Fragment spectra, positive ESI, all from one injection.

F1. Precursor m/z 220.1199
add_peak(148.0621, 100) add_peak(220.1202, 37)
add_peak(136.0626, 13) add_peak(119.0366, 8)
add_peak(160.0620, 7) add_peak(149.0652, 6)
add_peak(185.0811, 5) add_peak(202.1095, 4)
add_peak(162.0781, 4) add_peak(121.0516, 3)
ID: Composition C10H14N5O+; not identified further. Class: Imidazopyrimidines. Confidence 1.00. Elutes at 21 s.
Fragment ions: 220.1202 precursor; 202.1095 C10H12N5+ (H2O lost); 160.0620 C7H6N5+ (C3H8O lost); 148.0621 C6H6N5+ (C4H8O lost); 136.0626 C5H6N5+ (C5H8O lost)

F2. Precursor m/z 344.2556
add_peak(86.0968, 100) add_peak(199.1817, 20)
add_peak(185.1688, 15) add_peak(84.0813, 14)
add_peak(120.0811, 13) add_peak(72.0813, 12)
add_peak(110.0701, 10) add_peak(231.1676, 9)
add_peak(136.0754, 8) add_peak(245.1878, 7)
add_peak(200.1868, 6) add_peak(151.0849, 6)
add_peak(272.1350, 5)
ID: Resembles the [M+H]+ spectrum of H-Leu-Ile-OH (CCC(C)C(NC(=O)C(N)CC(C)C)C(=O)O, m/z 245.1860); the precursor differs by +C5H9NO. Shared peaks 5, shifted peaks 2. Ion C17H34N3O4+, neutral C17H33N3O4. Treat the relationship as a lead only. Elutes at 191 s.
Fragment ions: 245.1878 C12H25N2O3+ (C5H9NO lost); 199.1817 C11H23N2O+; 120.0811 C8H10N+; 86.0968 C5H12N+; 84.0813 C5H10N+; 72.0813 C4H10N+

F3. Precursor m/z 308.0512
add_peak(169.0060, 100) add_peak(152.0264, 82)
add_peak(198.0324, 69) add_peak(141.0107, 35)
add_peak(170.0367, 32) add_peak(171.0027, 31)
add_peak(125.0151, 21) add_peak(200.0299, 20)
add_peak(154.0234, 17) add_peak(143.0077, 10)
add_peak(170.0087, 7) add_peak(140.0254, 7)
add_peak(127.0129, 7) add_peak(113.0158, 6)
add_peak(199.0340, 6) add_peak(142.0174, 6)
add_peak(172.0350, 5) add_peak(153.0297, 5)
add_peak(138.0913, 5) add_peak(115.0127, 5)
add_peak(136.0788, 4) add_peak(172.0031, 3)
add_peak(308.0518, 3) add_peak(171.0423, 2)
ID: Tentative: Clopidogrel carboxylic acid (C15H14ClNO2S, [M+H]+), O=C(O)C(c1ccccc1Cl)N1CCc2sccc2C1, or a close isomer. (Organic acids and derivatives / Carboxylic acids and derivatives). Elutes at 196 s.
Fragment ions: 308.0518 precursor; 198.0324 C9H9ClNO2+; 170.0367 C8H9ClNO+; 169.0060 C8H6ClO2+; 152.0264 C8H7ClN+; 141.0107 C7H6ClO+; 125.0151 C7H6Cl+; 113.0158 C6H6Cl+

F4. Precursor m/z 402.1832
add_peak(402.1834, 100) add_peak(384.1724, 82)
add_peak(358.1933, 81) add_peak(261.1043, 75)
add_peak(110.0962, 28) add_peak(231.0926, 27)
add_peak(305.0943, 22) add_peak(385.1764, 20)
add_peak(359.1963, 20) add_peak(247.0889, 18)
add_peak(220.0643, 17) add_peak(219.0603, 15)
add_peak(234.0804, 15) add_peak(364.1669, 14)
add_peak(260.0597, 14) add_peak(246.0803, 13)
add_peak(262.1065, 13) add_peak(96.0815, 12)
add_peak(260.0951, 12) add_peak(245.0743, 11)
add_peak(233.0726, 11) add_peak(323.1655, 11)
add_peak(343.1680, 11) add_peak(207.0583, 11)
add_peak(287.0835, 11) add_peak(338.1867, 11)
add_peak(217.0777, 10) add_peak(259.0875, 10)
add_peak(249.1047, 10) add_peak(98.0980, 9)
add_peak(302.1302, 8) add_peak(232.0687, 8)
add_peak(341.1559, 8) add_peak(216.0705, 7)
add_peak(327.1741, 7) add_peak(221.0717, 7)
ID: moxifloxacin, C21H24FN3O4, [M+H]+, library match (level 2). SMILES COc1c(N2CC3CCCNC3C2)c(F)cc2c(=O)c(C(=O)O)cn(C3CC3)c12. (Organoheterocyclic compounds > Quinolines and derivatives). Elutes at 210 s.
Fragment ions: 402.1834 precursor; 384.1724 C21H23FN3O3+ (H2O lost); 358.1933 C20H25FN3O2+ (CO2 lost); 343.1680 C19H23N2O4+ (C2H2FN lost); 305.0943 C15H14FN2O4+ (C6H11N lost); 287.0835 C15H12FN2O3+; 261.1043 C14H14FN2O2+; 260.0951 C14H13FN2O2+•; 260.0597 C13H9FN2O3+•; 259.0875 C14H12FN2O2+; 249.1047 C13H14FN2O2+; 247.0889 C13H12FN2O2+; 246.0803 C13H11FN2O2+•; 233.0726 C12H10FN2O2+; 231.0926 C13H12FN2O+; 219.0603 C16H8F+; 110.0962 C7H12N+

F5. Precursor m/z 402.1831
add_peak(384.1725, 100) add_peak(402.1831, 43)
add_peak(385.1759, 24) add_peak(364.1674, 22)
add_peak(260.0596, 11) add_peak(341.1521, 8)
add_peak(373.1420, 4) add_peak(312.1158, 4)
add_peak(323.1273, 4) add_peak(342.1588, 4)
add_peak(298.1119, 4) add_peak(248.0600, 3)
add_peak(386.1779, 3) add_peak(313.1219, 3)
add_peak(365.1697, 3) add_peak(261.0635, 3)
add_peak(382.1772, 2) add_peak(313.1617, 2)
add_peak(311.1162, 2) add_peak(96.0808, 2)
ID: Level 3: C21H24FN3O4 | [M+H]+ | moxifloxacin or isomer | C1CNC2CN(c3c(F)cc4c(=O)c(C(=O)O)cn(C5CC5)c4c3OC)CC2C1. Belongs to Organoheterocyclic compounds / Quinolines and derivatives. Elutes at 253 s.
Fragment ions: 402.1831 precursor; 384.1725 C21H23FN3O3+ (H2O lost); 341.1521 C19H21N2O4+ (C2H4FN lost); 313.1617 C20H22FO2+ (CH3N3O2 lost); 260.0596 C13H9FN2O3+•; 96.0808 C6H10N+

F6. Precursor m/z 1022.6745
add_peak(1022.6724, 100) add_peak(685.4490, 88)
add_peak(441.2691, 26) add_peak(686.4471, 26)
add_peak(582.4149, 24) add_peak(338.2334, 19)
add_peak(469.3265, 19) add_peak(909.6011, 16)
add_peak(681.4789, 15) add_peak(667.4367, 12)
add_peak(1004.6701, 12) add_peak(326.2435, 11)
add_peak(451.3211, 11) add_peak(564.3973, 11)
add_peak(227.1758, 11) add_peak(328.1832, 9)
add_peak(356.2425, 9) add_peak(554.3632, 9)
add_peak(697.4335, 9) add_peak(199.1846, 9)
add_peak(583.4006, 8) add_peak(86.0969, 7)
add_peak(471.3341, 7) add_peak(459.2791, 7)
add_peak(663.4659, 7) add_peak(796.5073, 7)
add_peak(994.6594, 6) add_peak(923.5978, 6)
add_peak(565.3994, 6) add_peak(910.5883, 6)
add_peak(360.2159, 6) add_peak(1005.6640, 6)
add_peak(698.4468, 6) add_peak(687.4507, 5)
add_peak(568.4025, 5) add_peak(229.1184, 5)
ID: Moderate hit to Surfactin B, O=C1NC(CC(=O)O)C(=O)NC(CC(C)C)C(=O)NC(CC(C)C)C(=O)OC(CCCCCCCCC(C)C)CC(=O)NC(CCC(=O)O)C(=O)NC(CC(C)C)C(=O)NC(CC(C)C)C(=O)NC1C(C)C; C52H91N7O13 as [M+H]+. The formula is firmer than the structure. Chain isomers are possible. Compound class: Organic acids and derivatives / Peptidomimetics. Elutes at 488 s.
Fragment ions: 1022.6724 precursor; 1004.6701 C52H90N7O12+ (H2O lost); 564.3973 C26H54N5O8+; 326.2435 C17H32N3O3+; 229.1184 C10H17N2O4+; 227.1758 C12H23N2O2+; 86.0969 C5H12N+

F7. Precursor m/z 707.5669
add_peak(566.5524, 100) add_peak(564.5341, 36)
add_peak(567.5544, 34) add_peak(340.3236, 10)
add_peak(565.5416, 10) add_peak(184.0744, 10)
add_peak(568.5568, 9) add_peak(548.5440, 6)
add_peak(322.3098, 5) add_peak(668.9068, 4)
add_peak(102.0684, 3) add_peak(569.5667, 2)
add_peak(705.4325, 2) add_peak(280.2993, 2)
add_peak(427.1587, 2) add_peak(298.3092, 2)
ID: Composition C38H80N2O7P+; not identified further. Confidence 0.96. Elutes at 493 s.
Fragment ions: 566.5524 C36H72NO3+; 564.5341 C36H70NO3+; 548.5440 C36H70NO2+; 340.3236 C21H42NO2+; 322.3098 C21H40NO+; 184.0744 C5H15NO4P+

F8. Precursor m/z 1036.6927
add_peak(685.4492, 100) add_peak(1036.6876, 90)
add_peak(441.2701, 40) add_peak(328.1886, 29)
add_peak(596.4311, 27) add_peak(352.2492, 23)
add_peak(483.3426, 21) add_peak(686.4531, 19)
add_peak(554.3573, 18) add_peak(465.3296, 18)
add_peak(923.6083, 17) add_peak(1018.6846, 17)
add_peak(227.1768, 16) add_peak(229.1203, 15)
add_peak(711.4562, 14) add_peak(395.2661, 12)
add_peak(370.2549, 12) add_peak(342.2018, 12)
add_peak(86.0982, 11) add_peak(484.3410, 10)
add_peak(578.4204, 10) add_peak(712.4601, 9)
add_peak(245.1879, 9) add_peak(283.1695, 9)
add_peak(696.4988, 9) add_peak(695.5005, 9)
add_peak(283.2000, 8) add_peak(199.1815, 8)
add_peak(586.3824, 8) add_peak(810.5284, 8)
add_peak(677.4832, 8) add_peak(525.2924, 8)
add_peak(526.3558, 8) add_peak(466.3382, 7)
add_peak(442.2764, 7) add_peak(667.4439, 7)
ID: Formula C53H93N7O13, ion [M+H]+. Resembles Surfactin C (N1C(=O)C(CC(C)C)NC(=O)C(CCC(=O)O)NC(=O)CC(CCCCCCCCCC(C)C)OC(=O)C(CC(C)C)NC(=O)C(CC(C)C)NC(=O)C(CC(=O)O)NC(=O)C(C(C)C)NC(=O)C1CC(C)C) but not peak for peak; possibly an isomer. The spectrum does not place double bonds or branches. Compound class: Organic acids and derivatives / Peptidomimetics. Elutes at 502 s.
Fragment ions: 1036.6876 precursor; 1018.6846 C53H92N7O12+ (H2O lost); 245.1879 C12H25N2O3+; 229.1203 C11H13N6+; 227.1768 C12H23N2O2+

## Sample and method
Organism: Homo sapiens
Acquired on: maXis
Preparation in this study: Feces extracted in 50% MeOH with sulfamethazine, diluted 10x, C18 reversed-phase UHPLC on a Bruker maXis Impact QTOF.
Clinical group: HIV infection with opioid and methamphetamine addiction
Treatment: with buffer
Extract: 50% methanol
Material: feces
Method: C18 RP-UHPLC, Bruker maXis Impact
Study: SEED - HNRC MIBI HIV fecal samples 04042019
Tags: CMI, SEED, HIV, fecal, Human
Accession: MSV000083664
